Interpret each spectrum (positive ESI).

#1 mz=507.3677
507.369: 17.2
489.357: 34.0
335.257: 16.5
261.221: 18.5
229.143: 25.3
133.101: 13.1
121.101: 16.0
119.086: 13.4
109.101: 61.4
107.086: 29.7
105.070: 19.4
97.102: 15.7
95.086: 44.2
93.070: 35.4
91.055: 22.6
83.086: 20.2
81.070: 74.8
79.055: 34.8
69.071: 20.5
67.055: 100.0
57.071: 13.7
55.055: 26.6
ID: Fragment formulas: 81.070 C6H9+, 67.055 C5H7+. Composition C30H51O6+; not identified further. Confidence 0.99. Collision energy 27.5.

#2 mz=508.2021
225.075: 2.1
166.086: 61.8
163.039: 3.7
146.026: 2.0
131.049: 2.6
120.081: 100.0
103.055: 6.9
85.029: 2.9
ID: Fragment formulas: 166.086 C9H12NO2+, 103.055 C8H7+. Formula only (level 4): ion C21H34NO13+; adduct uncertain. Collision energy 27.5.

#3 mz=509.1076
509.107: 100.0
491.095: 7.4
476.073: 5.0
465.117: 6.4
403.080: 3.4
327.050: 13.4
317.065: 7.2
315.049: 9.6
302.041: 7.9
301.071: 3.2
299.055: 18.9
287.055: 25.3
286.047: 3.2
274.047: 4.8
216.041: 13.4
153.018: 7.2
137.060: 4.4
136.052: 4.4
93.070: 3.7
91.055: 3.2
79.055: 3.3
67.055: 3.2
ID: Peaks explained: 327.050 C17H11O7+, 317.065 C16H13O7+, 315.049 C16H11O7+, 299.055 C16H11O6+, 287.055 C15H11O6+, 153.018 C7H5O4+. Composition C26H21O11+; not identified further. Confidence 1.00. Collision energy 27.5.

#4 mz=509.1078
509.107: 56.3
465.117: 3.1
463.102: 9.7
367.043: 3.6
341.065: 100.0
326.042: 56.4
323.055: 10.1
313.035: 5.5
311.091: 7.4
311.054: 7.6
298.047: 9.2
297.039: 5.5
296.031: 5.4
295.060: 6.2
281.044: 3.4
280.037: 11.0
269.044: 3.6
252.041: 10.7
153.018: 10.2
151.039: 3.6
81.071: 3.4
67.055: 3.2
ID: Assigned ions: 463.102 C25H19O9+, 341.065 C18H13O7+, 323.055 C18H11O6+, 153.018 C7H5O4+. Composition C26H21O11+; not identified further. Confidence 0.99. Collision energy 27.5.

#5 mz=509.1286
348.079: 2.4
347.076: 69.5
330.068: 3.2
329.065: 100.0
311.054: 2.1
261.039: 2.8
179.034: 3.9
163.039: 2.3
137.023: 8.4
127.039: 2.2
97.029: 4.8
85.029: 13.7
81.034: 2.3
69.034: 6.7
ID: Peaks explained: 347.076 C17H15O8+, 329.065 C17H13O7+, 137.023 C7H5O3+, 85.029 C4H5O2+. Ion C23H25O13+, likely [M+H]+ of C23H24O13; structure open. Confidence 0.99. Collision energy 27.5.

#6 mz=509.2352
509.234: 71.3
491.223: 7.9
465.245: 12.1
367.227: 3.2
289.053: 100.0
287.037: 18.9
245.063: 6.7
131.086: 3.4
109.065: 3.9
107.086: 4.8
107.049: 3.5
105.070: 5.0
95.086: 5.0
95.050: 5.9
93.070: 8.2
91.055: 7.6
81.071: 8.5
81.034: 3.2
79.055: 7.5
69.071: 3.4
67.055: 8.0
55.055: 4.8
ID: Assigned ions: 465.245 C23H38NaO8+, 289.053 C9H14NaO9+, 287.037 C9H12NaO9+, 93.070 C7H9+, 81.071 C6H9+, 67.055 C5H7+. Ion C24H38NaO10+, likely [M+Na]+ of C24H38O10; structure open. Confidence 0.97. Collision energy 27.5.

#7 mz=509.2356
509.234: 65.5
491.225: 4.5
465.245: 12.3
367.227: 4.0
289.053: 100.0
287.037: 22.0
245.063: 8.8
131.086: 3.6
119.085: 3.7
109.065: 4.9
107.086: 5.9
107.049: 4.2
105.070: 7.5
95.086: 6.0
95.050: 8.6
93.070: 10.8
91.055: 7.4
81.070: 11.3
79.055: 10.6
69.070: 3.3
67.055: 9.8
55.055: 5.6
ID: Peaks explained: 465.245 C23H38NaO8+, 289.053 C9H14NaO9+, 287.037 C9H12NaO9+, 81.070 C6H9+. Ion C24H38NaO10+, likely [M+Na]+ of C24H38O10; structure open. Confidence 0.98. Collision energy 27.5.

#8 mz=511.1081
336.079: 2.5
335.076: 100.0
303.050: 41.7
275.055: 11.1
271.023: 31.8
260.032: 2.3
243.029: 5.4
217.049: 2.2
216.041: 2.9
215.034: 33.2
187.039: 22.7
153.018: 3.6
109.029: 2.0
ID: Fragment formulas: 335.076 C16H15O8+, 303.050 C15H11O7+, 215.034 C12H7O4+, 187.039 C11H7O3+. Ion C22H23O14+, likely [M+H]+ of C22H22O14; structure open. Confidence 0.82. Collision energy 27.5.

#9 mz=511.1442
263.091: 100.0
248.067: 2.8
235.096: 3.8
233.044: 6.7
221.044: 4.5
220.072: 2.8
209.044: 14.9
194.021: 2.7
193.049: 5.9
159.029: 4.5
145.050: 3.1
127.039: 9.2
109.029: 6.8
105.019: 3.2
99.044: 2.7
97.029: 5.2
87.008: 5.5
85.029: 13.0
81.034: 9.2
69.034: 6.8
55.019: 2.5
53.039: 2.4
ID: Fragment formulas: 263.091 C14H15O5+, 209.044 C10H9O5+, 85.029 C4H5O2+. Best ion formula, uncertain: C23H27O13+. Confidence 0.88. Collision energy 27.5.

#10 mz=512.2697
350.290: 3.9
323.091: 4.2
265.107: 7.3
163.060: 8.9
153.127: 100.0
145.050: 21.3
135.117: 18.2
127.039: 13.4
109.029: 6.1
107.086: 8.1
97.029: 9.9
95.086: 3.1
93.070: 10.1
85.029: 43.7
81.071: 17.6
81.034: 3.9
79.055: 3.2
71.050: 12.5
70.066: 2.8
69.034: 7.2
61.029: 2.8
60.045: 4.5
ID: Fragment formulas: 153.127 C10H17O+, 145.050 C6H9O4+, 135.117 C10H15+, 85.029 C4H5O2+. Ion C22H42NO12+, likely [M+NH4]+ of C22H38O12; structure open. Confidence 0.96. Collision energy 27.5.

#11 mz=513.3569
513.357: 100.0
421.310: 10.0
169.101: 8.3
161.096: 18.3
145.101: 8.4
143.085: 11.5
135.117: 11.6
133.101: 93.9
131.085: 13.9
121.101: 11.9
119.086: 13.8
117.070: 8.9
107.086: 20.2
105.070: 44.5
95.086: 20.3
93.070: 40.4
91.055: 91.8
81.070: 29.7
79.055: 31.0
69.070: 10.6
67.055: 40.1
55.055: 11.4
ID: Main product ions: 133.101 C10H13+, 105.070 C8H9+, 91.055 C7H7+. Composition C32H49O5+; not identified further. Confidence 0.99. Collision energy 27.5.

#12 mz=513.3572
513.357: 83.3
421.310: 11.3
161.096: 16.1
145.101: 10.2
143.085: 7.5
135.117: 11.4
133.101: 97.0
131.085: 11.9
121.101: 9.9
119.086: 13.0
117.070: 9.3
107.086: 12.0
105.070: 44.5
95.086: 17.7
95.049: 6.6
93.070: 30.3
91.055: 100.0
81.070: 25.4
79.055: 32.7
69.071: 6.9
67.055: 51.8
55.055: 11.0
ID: Main product ions: 133.101 C10H13+, 91.055 C7H7+. Composition C32H49O5+; not identified further. Confidence 0.99. Collision energy 27.5.

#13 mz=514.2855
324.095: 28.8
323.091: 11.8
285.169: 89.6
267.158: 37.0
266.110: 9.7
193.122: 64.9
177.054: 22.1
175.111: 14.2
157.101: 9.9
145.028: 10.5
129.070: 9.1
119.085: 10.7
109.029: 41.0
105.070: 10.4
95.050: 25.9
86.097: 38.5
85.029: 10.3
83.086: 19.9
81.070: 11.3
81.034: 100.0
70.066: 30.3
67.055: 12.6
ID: Fragment formulas: 193.122 C12H17O2+, 109.029 C6H5O2+, 81.034 C5H5O+. Composition C22H44NO12+; not identified further. Confidence 0.96. Collision energy 27.5.

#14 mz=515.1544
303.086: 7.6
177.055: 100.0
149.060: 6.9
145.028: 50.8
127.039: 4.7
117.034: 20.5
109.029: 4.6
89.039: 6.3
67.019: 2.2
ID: Peaks explained: 177.055 C10H9O3+, 145.028 C9H5O2+, 117.034 C8H5O+. Best ion formula, uncertain: C26H27O11+. Confidence 0.90. Collision energy 27.5.

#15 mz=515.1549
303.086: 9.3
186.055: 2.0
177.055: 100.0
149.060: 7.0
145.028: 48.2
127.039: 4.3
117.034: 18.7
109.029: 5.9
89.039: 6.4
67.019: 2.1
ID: Fragment formulas: 177.055 C10H9O3+, 145.028 C9H5O2+, 117.034 C8H5O+. Best ion formula, uncertain: C26H27O11+. Class: Cinnamic acids and derivatives. Confidence 0.90. Collision energy 27.5.

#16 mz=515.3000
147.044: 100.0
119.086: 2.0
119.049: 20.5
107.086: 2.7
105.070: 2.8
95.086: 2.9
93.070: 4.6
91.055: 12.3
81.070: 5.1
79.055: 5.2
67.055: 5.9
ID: Peaks explained: 147.044 C9H7O2+, 119.049 C8H7O+. Composition C30H43O7+; not identified further. Confidence 0.96. Collision energy 27.5.

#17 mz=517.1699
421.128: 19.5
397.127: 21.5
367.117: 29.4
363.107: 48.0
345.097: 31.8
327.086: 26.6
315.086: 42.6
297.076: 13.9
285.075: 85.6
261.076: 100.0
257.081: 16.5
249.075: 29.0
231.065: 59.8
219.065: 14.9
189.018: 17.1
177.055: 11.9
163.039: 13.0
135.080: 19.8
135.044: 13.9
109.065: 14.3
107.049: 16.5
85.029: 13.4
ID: Fragment formulas: 363.107 C18H19O8+, 285.075 C16H13O5+, 261.076 C14H13O5+, 231.065 C13H11O4+. Composition C26H29O11+; not identified further. Confidence 0.99. Collision energy 27.5.

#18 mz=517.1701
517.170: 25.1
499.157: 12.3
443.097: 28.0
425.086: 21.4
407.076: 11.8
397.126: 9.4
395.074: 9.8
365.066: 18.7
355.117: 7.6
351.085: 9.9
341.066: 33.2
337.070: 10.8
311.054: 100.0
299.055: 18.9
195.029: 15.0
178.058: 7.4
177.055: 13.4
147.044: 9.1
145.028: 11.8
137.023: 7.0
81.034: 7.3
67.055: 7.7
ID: Ion C26H29O11+, likely [M+H]+ of C26H28O11; structure open. Confidence 0.93. Collision energy 27.5.

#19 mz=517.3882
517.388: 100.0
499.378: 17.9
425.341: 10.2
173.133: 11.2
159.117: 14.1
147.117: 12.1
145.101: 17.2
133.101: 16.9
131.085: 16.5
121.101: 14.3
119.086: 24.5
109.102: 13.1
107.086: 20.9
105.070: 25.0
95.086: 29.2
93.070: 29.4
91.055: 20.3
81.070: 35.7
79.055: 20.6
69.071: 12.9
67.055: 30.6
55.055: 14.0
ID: Peaks explained: 95.086 C7H11+, 93.070 C7H9+, 81.070 C6H9+, 67.055 C5H7+. Composition C32H53O5+; not identified further. Confidence 0.98. Collision energy 27.5.

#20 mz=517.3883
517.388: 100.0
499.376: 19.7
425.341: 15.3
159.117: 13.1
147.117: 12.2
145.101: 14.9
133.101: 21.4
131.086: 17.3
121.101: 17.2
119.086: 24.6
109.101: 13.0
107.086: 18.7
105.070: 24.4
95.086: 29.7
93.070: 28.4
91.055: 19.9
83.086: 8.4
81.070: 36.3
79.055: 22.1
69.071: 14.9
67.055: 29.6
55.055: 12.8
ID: Fragment formulas: 119.086 C9H11+, 105.070 C8H9+, 95.086 C7H11+, 93.070 C7H9+, 81.070 C6H9+, 67.055 C5H7+. Composition C32H53O5+; not identified further. Confidence 0.98. Collision energy 27.5.

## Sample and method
Study organism: Cyperus rotundus
Acquired on: Q Exactive
Dataset: Reference metabolome of Cyperus rotundus, several tissues, redundant spectra removed
